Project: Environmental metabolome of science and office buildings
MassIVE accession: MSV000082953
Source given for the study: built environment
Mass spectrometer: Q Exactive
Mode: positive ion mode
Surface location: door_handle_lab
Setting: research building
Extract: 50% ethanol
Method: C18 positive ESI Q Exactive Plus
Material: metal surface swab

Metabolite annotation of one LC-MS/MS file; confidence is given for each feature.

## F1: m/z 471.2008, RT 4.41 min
[[309.1481, 100%] [C20H21O3+], [137.0596, 13%] [C8H9O2+], [310.1516, 13%], [162.0674, 11%] [C10H10O2+•], [161.0595, 10%] [C10H9O2+], [133.0647, 10%] [C9H9O+], [107.0491, 8%] [C7H7O+], [235.0752, 8%] [C16H11O2+], [185.0960, 7%] [C13H13O+], [277.1219, 6%] [C19H17O2+], [267.1010, 5%] [C17H15O3+], [255.1012, 5%] [C16H15O3+], [163.0752, 5%] [C10H11O2+], [229.0857, 5%] [C14H13O3+], [147.0803, 5%] [C10H11O+], [249.1277, 3%], [147.0438, 3%], [125.0961, 3%], [227.1268, 2%], [157.0646, 2%], [215.1066, 2%], [189.1111, 2%], [89.0596, 2%]]
Annotation?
Ion formula probably C26H31O8+. (p = 0.75)

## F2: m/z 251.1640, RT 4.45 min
[[251.1635, 100%] [C15H23O3+ precursor], [133.1011, 52%] [C10H13+], [93.0698, 51%] [C7H9+], [169.1221, 47%] [C10H17O2+ (loss of C5H6O)], [233.1534, 45%] [C15H21O2+ (loss of H2O)], [151.1116, 38%] [C10H15O+], [123.0804, 33%] [C8H11O+], [85.0647, 32%] [C5H9O+], [175.1116, 30%] [C12H15O+ (loss of C3H8O2)], [95.0854, 24%] [C7H11+], [107.0855, 23%] [C8H11+], [125.0958, 21%] [C8H13O+], [81.0698, 21%] [C6H9+], [109.0647, 21%] [C7H9O+], [99.0439, 20%] [C5H7O2+], [135.0804, 19%] [C9H11O+], [105.0698, 18%] [C8H9+], [111.0804, 17%] [C7H11O+], [215.1430, 17%] [C15H19O+ (loss of 2 H2O)], [147.1168, 16%] [C11H15+], [173.1320, 16%] [C13H17+ (loss of C2H6O3)], [191.1428, 15%] [C13H19O+ (loss of C2H4O2)], [99.0805, 14%] [C6H11O+], [113.0596, 14%] [C6H9O2+], [109.1011, 14%] [C8H13+], [193.0856, 13%] [C11H13O3+ (loss of C4H10)], [145.1009, 13%] [C11H13+], [149.0964, 13%] [C10H13O+]]
What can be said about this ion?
The ion is C15H23O3+. (p = 1.00)

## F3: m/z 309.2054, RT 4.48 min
[[205.1222, 100%] [C13H17O2+], [223.1327, 91%] [C13H19O3+ (loss of C5H10O)], [291.1945, 85%] [C18H27O3+ (loss of H2O)], [99.0440, 79%] [C5H7O2+], [309.2044, 77%] [C18H29O4+ precursor], [272.2584, 64%], [168.0687, 44%], [127.1117, 40%] [C8H15O+], [109.0647, 30%] [C7H9O+], [273.1846, 28%] [C18H25O2+ (loss of 2 H2O)], [71.0492, 27%] [C4H7O+], [58.0654, 27%], [81.0699, 25%] [C6H9+], [163.1115, 25%] [C11H15O+], [123.0805, 23%] [C8H11O+], [95.0854, 23%] [C7H11+], [93.0699, 19%] [C7H9+], [155.1065, 18%] [C9H15O2+], [193.1225, 18%] [C12H17O2+], [85.0647, 18%] [C5H9O+], [107.0855, 17%] [C8H11+], [121.1010, 17%] [C9H13+], [109.1011, 16%] [C8H13+], [273.2617, 16%], [125.0960, 16%] [C8H13O+], [291.1601, 16%], [135.0804, 16%] [C9H11O+], [187.1117, 15%]]
Which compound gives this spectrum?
The ion is C18H29O4+. (p = 0.99)

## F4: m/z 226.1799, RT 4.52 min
[[226.1798, 100%] [C13H24NO2+ precursor], [180.1744, 55%] [C12H22N+ (loss of CH2O2)], [163.1479, 26%] [C12H19+ (loss of CH5NO2)], [81.0698, 19%] [C6H9+], [83.0854, 18%] [C6H11+], [95.0854, 16%] [C7H11+], [97.1011, 13%] [C7H13+], [107.0854, 12%] [C8H11+], [121.1010, 11%] [C9H13+], [198.1850, 10%] [C12H24NO+ (loss of CO)], [181.1583, 10%] [C12H21O+ (loss of CH3NO)], [84.0807, 9%] [C5H10N+], [69.0699, 7%] [C5H9+], [93.0698, 7%] [C7H9+], [67.0543, 7%] [C5H7+], [173.1322, 7%] [C13H17+ (loss of 2 H2O + NH3)], [124.1119, 6%] [C8H14N+], [208.1691, 6%] [C13H22NO+ (loss of H2O)], [111.0803, 6%] [C7H11O+], [167.0700, 6%], [57.0701, 6%] [C4H9+], [125.0959, 5%] [C8H13O+], [55.0545, 5%] [C4H7+], [138.1275, 5%] [C9H16N+ (loss of C4H8O2)], [97.0647, 5%] [C6H9O+], [100.0756, 5%] [C5H10NO+], [109.1010, 5%] [C8H13+], [114.0912, 4%] [C6H12NO+]]
Annotation?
The ion is C13H24NO2+. (p = 1.00)

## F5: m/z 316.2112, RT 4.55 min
[[170.1537, 100%] [C10H20NO+], [298.2009, 91%] [C16H28NO4+ (loss of H2O)], [153.1272, 82%] [C10H17O+], [188.1644, 75%] [C10H22NO2+], [128.0704, 60%] [C6H10NO2+], [135.1167, 51%] [C10H15+], [212.2006, 49%] [C13H26NO+], [111.0439, 41%] [C6H7O2+], [298.2732, 32%], [149.0595, 31%] [C9H9O2+], [101.0596, 27%] [C5H9O2+], [150.0629, 27%], [129.0544, 25%] [C6H9O3+], [69.0699, 25%] [C5H9+], [81.0698, 23%] [C6H9+], [97.0647, 21%] [C6H9O+], [100.0755, 21%] [C5H10NO+], [95.0855, 21%] [C7H11+], [147.0650, 18%] [C6H11O4+], [171.1377, 17%] [C10H19O2+], [58.0653, 16%] [C3H8N+], [107.0853, 15%] [C8H11+], [109.1010, 14%] [C8H13+], [83.0854, 12%] [C6H11+], [281.1736, 11%] [C16H25O4+ (loss of H2O + NH3)], [93.0698, 11%] [C7H9+], [299.2069, 11%], [213.2043, 11%]]
Best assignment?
Likely formula C16H29NO5 ([M+H]+, ion C16H30NO5+). (p = 0.76)

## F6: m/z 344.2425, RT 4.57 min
[[76.0393, 100%] [C2H6NO2+], [251.2002, 69%] [C16H27O2+ (loss of C2H7NO3)], [326.2322, 55%] [C18H32NO4+ (loss of H2O)], [81.0698, 47%] [C6H9+], [95.0854, 45%] [C7H11+], [109.1011, 44%] [C8H13+], [67.0543, 34%] [C5H7+], [125.0960, 33%] [C8H13O+], [313.1067, 31%], [59.0494, 29%] [C3H7O+], [93.0698, 29%] [C7H9+], [182.0528, 28%], [121.1011, 27%] [C9H13+], [112.0756, 27%] [C6H10NO+], [107.0853, 26%] [C8H11+], [135.1167, 24%] [C10H15+], [69.0699, 23%] [C5H9+], [181.0492, 22%] [C9H9O4+], [233.1896, 22%] [C16H25O+], [72.0444, 21%] [C3H6NO+], [215.1791, 21%] [C16H23+], [97.1012, 20%] [C7H13+], [308.2208, 20%] [C18H30NO3+ (loss of 2 H2O)], [137.0596, 20%] [C8H9O2+], [240.1593, 19%] [C13H22NO3+], [123.1166, 18%] [C9H15+], [147.1166, 17%] [C11H15+], [83.0855, 17%] [C6H11+]]
Best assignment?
Likely formula C18H33NO5 ([M+H]+, ion C18H34NO5+). Likely class: Carboxylic acids and derivatives. (p = 0.97)

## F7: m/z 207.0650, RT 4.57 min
[[207.0649, 100%] [C11H11O4+ precursor], [179.0700, 27%] [C10H11O3+ (loss of CO)], [147.0439, 19%] [C9H7O2+ (loss of C2H4O2)], [164.0465, 17%] [C9H8O3+•], [119.0490, 14%] [C8H7O+ (loss of C3H4O3)], [151.0751, 11%] [C9H11O2+ (loss of C2O2)], [192.0415, 9%] [C10H8O4+•], [84.9596, 8%], [91.0541, 5%] [C7H7+], [143.9966, 5%], [136.0517, 4%] [C8H8O2+•], [149.0595, 3%] [C9H9O2+ (loss of C2H2O2)], [121.0647, 3%] [C8H9O+ (loss of C3H2O3)], [174.0310, 3%] [C10H6O3+•], [177.0544, 3%] [C10H9O3+ (loss of CH2O)], [123.0439, 3%] [C7H7O2+ (loss of C4H4O2)], [149.0958, 2%], [123.0802, 2%] [C8H11O+ (loss of C3O3)], [102.9702, 2%], [93.0698, 2%] [C7H9+], [189.0909, 2%], [133.0646, 2%] [C9H9O+ (loss of C2H2O3)], [149.0230, 2%] [C8H5O3+ (loss of C3H6O)], [180.0735, 2%], [125.9860, 1%], [167.0127, 1%], [189.0545, 1%] [C11H9O3+ (loss of H2O)], [163.0388, 1%] [C9H7O3+ (loss of C2H4O)]]
Identity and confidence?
Likely formula C11H10O4 ([M+H]+, ion C11H11O4+). (p = 0.97)

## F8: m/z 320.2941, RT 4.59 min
[[320.2938, 100%] [C21H38NO+ precursor], [136.1120, 43%] [C9H14N+], [91.0541, 40%] [C7H7+], [69.0699, 8%] [C5H9+], [228.2318, 8%] [C14H30NO+ (loss of C7H8)], [97.1011, 7%] [C7H13+], [83.0854, 6%] [C6H11+], [72.0808, 5%] [C4H10N+], [137.1154, 5%], [58.0653, 4%] [C3H8N+], [92.0574, 3%], [111.1166, 3%] [C8H15+], [55.0545, 3%] [C4H7+], [109.1010, 2%] [C8H13+], [95.0854, 2%] [C7H11+], [228.1973, 2%], [227.2192, 2%], [81.0699, 2%], [57.0701, 1%], [212.2368, 1%], [129.0910, 1%], [71.0854, 1%], [289.0863, 1%], [120.0806, 1%], [303.1584, 1%], [85.1010, 1%], [67.0543, 1%], [105.0698, 1%]]
Annotation?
The ion is C21H38NO+. Likely class: Benzene and substituted derivatives. (p = 0.97).
Ranked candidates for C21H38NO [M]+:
- benzyl-(2-hydroxydodecyl)-dimethylazanium, CCCCCCCCCCC(O)C[N+](C)(C)Cc1ccccc1 0.10
- CCCCCCCCCCCC(O)[N+](C)(C)Cc1ccccc1 (in silico) 0.06
- something else 0.84

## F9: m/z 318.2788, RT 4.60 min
[[318.2773, 100%] [C21H36NO+ precursor], [136.1119, 47%] [C9H14N+], [91.0541, 34%] [C7H7+], [226.2161, 14%] [C14H28NO+ (loss of C7H8)], [95.0854, 6%] [C7H11+], [109.1011, 6%] [C8H13+], [72.0807, 6%] [C4H10N+], [58.0654, 5%] [C3H8N+], [57.0338, 4%] [C3H5O+], [84.0807, 4%] [C5H10N+], [81.0698, 4%] [C6H9+], [69.0699, 4%] [C5H9+], [165.1634, 2%] [C12H21+], [97.1011, 2%] [C7H13+], [83.0855, 2%] [C6H11+], [123.1166, 2%] [C9H15+], [137.1152, 2%], [128.0702, 2%], [85.0647, 2%], [67.0543, 2%], [55.0545, 2%], [71.0491, 2%], [134.0961, 2%], [183.1740, 2%], [62.0602, 1%], [100.0756, 1%], [111.1167, 1%], [92.0574, 1%]]
Best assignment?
The ion is C21H36NO+. (p = 1.00)

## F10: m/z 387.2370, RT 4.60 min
[[125.0959, 100%] [C8H13O+], [97.1011, 91%] [C7H13+], [189.1119, 76%] [C9H17O4+], [387.2376, 68%] [C20H35O7+ precursor], [55.0545, 34%] [C4H7+], [83.0854, 31%] [C6H11+], [107.0854, 28%] [C8H11+], [79.0542, 19%] [C6H7+], [143.1065, 14%] [C8H15O2+], [81.0698, 13%] [C6H9+], [227.1275, 13%] [C12H19O4+], [67.0543, 12%] [C5H7+], [171.1012, 11%] [C9H15O3+], [199.1326, 9%] [C11H19O3+], [153.0907, 9%] [C9H13O2+], [69.0699, 8%] [C5H9+], [369.2265, 7%] [C20H33O6+ (loss of H2O)], [69.0335, 7%] [C4H5O+], [245.1380, 7%] [C12H21O5+], [284.2579, 6%], [135.0803, 6%] [C9H11O+], [126.0992, 5%], [167.0701, 5%] [C9H11O3+], [190.1151, 4%], [83.0491, 4%] [C5H7O+], [98.1043, 4%], [137.0596, 4%], [93.0698, 4%]]
Which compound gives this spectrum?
The ion is C20H35O7+. (p = 1.00)

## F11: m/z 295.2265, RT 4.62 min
[[277.2155, 100%] [C18H29O2+ (loss of H2O)], [295.2261, 43%] [C18H31O3+ precursor], [99.0803, 42%] [C6H11O+], [81.0698, 37%] [C6H9+], [71.0855, 37%] [C5H11+], [95.0854, 35%] [C7H11+], [93.0698, 34%] [C7H9+], [151.1115, 33%] [C10H15O+], [67.0543, 33%] [C5H7+], [125.0959, 31%] [C8H13O+], [107.0854, 31%] [C8H11+], [97.1011, 24%] [C7H13+], [121.1010, 24%] [C9H13+], [109.1010, 23%] [C8H13+], [111.0803, 23%] [C7H11O+], [83.0854, 23%] [C6H11+], [147.1166, 23%] [C11H15+], [135.1166, 21%] [C10H15+], [133.1009, 20%] [C10H13+], [165.1271, 19%] [C11H17O+], [149.1322, 17%] [C11H17+], [161.1322, 17%] [C12H17+], [69.0699, 17%] [C5H9+], [119.0854, 16%] [C9H11+], [163.1115, 16%] [C11H15O+], [259.2053, 16%] [C18H27O+ (loss of 2 H2O)], [79.0541, 15%] [C6H7+], [189.1117, 15%]]
Which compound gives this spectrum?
The ion is C18H31O3+. Likely class: Fatty Acyls. (p = 1.00)

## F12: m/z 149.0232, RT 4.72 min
[[149.0233, 100%] [C8H5O3+ precursor], [105.0334, 29%] [C7H5O+ (loss of CO2)], [121.0283, 14%] [C7H5O2+ (loss of CO)], [65.0387, 2%] [C5H5+ (loss of C3O3)], [106.0366, 2%], [93.0334, 1%] [C6H5O+ (loss of C2O2)], [122.0316, 1%], [111.0438, 1%]]
What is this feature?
The ion is C8H5O3+. (p = 1.00)
